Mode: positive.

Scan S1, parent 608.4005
608.3998 , 26 <C31H54N5O7+ (precursor)> / 481.3007 , 49 <C24H41N4O6+ loss of C7H13NO> / 453.3062 , 74 <C23H41N4O5+ loss of C8H13NO2> / 368.2541 , 15 <C19H34N3O4+> / 271.1655 , 15 <C13H23N2O4+> / 194.1173 , 100 <C11H16NO2+> / 157.0969 , 44 <C7H13N2O2+> / 114.0548 , 39 <C5H8NO2+> / 100.1119 , 17 <C6H14N+> / 58.0653 , 25 <C3H8N+>
What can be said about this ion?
Ion C31H54N5O7+, likely [M+H]+ of C31H53N5O7; structure open. Likely class: Peptidomimetics. RT 689 s.
Candidates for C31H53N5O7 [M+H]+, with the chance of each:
  CCC(C)C1NC(=O)C2CCCN2C(=O)C(C(C)CC)OC(=O)CCNC(=O)C(C)N(C)C(=O)C(C(C)CC)N(C)C1=O: 0.07
  CCC(C)C1N=C(O)C2CCCN2C(=O)C(CC(C)C)OC(=O)CCN=C(O)C(C)N(C)C(=O)C(C(C)CC)N(C)C1=O: 0.06
  something else: 0.87

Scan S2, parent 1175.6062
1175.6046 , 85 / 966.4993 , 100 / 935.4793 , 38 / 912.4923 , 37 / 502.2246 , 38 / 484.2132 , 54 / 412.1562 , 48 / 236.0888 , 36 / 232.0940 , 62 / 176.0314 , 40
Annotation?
Unassigned. RT 687 s.

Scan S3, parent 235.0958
235.0960 , 100 <C13H15O4+ (precursor)> / 217.0855 , 30 <C13H13O3+ loss of H2O> / 191.0700 , 56 <C11H11O3+ loss of C2H4O> / 189.0909 , 12 <C12H13O2+ loss of CH2O2> / 175.1115 , 6 / 175.0752 , 12 <C11H11O2+ loss of C2H4O2> / 161.0957 , 6 <C11H13O+ loss of C2H2O3> / 159.1167 , 5 / 157.1010 , 5 <C12H13+ loss of CH2O4> / 73.0283 , 8 <C3H5O2+ loss of C10H10O2>
Identity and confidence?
The ion is C13H15O4+. RT 685 s.

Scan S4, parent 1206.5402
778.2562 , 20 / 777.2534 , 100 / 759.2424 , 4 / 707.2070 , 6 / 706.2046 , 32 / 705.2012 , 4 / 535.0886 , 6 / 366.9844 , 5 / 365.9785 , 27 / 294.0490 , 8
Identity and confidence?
Unknown. RT 688 s.

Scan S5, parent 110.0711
110.0711 , 100 <C5H8N3+ (precursor)> / 94.0649 , 3 / 93.0445 , 3 <C5H5N2+ loss of NH3> / 84.0806 , 1 / 83.0602 , 6 <C4H7N2+ loss of HCN> / 82.0651 , 1 / 70.0651 , 11 <C4H8N+ loss of CN2> / 69.0447 , 17 <C3H5N2+ loss of C2H3N> / 68.0495 , 8 <C4H6N+ loss of CH2N2> / 56.0497 , 1 <C3H6N+ loss of C2H2N2>
What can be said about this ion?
The ion is C5H8N3+. RT 686 s.

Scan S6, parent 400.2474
400.2451 , 38 <C24H34NO4+ (precursor)> / 382.2346 , 21 / 201.1634 , 100 <C15H21+ loss of C9H13NO4> / 200.0914 , 17 / 196.0966 , 39 <C10H14NO3+> / 178.0859 , 16 <C10H12NO2+> / 159.1166 , 16 <C12H15+> / 145.1009 , 32 <C11H13+> / 107.0854 , 20 <C8H11+> / 105.0697 , 22 <C8H9+>
Best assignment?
[M+H]+ of C24H33NO4. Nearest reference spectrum Altersetin, C(=CC)C=CC1C=CC2CC(C)CCC2C1(C)C(O)=C1C(=O)C(C(C)O)N=C1O; the fit is partial, so an isomer is as likely. Alternative with the same formula: CC=CC=CC1C=CC2CC(C)CCC2C1(C)C(=O)c1c(O)[nH]c(C(C)O)c1O. (Organoheterocyclic compounds > Pyrrolines). RT 686 s.

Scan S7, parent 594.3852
594.3848 , 25 <C30H52N5O7+ (precursor)> / 481.2994 , 30 <C24H41N4O6+ loss of C6H11NO> / 453.3066 , 43 <C23H41N4O5+ loss of C7H11NO2> / 439.2901 , 18 <C22H39N4O5+ loss of C8H13NO2> / 271.1643 , 11 <C13H23N2O4+> / 212.1281 , 14 <C11H18NO3+> / 194.1173 , 100 <C11H16NO2+> / 157.0969 , 35 <C7H13N2O2+> / 114.0548 , 36 <C5H8NO2+> / 58.0653 , 24 <C3H8N+>
What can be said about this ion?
Ion C30H52N5O7+, likely [M+H]+ of C30H51N5O7; structure open. Likely class: Peptidomimetics. RT 686 s.
Candidates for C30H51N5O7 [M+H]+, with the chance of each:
  Destruxin B, CCC(C)C1N=C(O)C2CCCN2C(=O)C(CC(C)C)OC(=O)CCN=C(O)C(C)N(C)C(=O)C(C(C)C)N(C)C1=O: 0.30
  Bursaphelocide-B, CCC(C)C1N=C(O)C2CCCN2C(=O)C(C(C)CC)OC(=O)CCN=C(O)C(C)N(C)C(=O)C(C(C)C)N(C)C1=O: 0.05
  CCC(C)C1OC(=O)CCNC(=O)C(C)N(C)C(=O)C(C(C)C)N(C)C(=O)C(CC(C)C)NC(=O)C2CCCN2C1=O: 0.03
  something else: 0.62

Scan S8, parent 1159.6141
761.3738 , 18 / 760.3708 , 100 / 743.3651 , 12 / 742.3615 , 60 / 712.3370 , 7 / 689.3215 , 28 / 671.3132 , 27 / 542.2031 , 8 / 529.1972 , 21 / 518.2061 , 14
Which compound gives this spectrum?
Unassigned. RT 687 s.

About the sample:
Acquired on: Q Exactive
Study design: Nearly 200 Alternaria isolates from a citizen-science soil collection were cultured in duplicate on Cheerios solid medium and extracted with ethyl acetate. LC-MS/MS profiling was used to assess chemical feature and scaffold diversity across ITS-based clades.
Run type: pooled QC
Method: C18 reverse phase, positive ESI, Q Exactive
Project: Chemical and Genetic Fungal Diversity
